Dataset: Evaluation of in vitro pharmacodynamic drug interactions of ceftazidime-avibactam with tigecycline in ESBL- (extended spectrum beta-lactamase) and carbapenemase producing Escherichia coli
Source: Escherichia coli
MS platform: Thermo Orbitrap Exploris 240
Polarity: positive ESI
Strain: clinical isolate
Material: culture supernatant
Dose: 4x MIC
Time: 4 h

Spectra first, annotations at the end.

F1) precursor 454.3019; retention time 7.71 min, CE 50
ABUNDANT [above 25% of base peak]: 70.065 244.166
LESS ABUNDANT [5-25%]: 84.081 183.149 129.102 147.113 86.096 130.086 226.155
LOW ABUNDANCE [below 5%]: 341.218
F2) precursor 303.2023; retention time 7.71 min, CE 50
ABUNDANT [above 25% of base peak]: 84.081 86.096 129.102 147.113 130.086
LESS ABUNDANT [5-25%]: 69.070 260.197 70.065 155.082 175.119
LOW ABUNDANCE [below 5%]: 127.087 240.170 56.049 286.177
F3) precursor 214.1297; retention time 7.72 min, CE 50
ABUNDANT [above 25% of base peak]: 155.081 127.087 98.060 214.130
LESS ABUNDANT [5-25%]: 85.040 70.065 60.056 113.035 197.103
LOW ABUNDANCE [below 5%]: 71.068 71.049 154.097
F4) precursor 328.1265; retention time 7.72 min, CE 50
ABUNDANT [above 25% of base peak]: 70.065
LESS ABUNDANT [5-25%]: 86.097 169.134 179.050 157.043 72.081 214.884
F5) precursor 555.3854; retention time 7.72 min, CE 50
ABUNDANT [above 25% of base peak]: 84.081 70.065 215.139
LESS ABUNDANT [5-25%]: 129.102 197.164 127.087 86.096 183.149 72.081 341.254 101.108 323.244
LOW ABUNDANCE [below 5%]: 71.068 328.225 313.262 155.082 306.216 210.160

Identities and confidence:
F1 (454.3019): C22H40N5O5+; most likely C22H39N5O5 as [M+H]+. No structure assigned. Likely class: Polypeptides.
Ranked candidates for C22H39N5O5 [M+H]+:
0.20 CCC(C)C(N)C(=O)N1CCCC1C(=O)N1CCCC1C(=O)NC(CCCCN)C(=O)O (in silico)
0.80 not listed
Peaks:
244.166 = C11H22N3O3+
226.155 = C11H20N3O2+
183.149 = C10H19N2O+
147.113 = C6H15N2O2+
130.086 = C6H12NO2+
129.102 = C6H13N2O+
86.096 = C5H12N+
84.081 = C5H10N+
70.065 = C4H8N+
F2 (303.2023): Level 3: related to the [M+H]+ ion of Lysylvaline, CC(C)C(NC(=O)C(N)CCCCN)C(=O)O, with +C2H3NO (+57.0215 Da). So [M+H]+ of C13H26N4O4. The formula is firmer than the structure.
Peaks:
240.170 = C12H22N3O2+
147.113 = C6H15N2O2+
130.086 = C6H12NO2+
129.102 = C6H13N2O+
127.087 = C6H11N2O+
86.096 = C5H12N+
84.081 = C5H10N+
70.065 = C4H8N+
69.070 = C5H9+
56.049 = C3H6N+
F3 (214.1297): The ion is C8H16N5O2+. Likely class: Carboxylic acids and derivatives.
Peaks:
214.130 = C8H16N5O2+ (precursor)
197.103 = C8H13N4O2+
155.081 = C7H11N2O2+
127.087 = C6H11N2O+
113.035 = C4H5N2O2+
98.060 = C5H8NO+
85.040 = C3H5N2O+
70.065 = C4H8N+
F4 (328.1265): The ion is C12H23KN3O5+. Another ion of the same compound would help confirm this.
Peaks:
169.134 = C9H17N2O+
86.097 = C5H12N+
72.081 = C4H10N+
70.065 = C4H8N+
F5 (555.3854): C27H51N6O6+; most likely C27H50N6O6 as [M+H]+. No structure assigned. Likely class: Polypeptides.
Peaks:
341.254 = C17H33N4O3+
323.244 = C17H31N4O2+
215.139 = C10H19N2O3+
197.164 = C11H21N2O+
183.149 = C10H19N2O+
129.102 = C6H13N2O+
127.087 = C6H11N2O+
101.108 = C5H13N2+
86.096 = C5H12N+
84.081 = C5H10N+
72.081 = C4H10N+
70.065 = C4H8N+
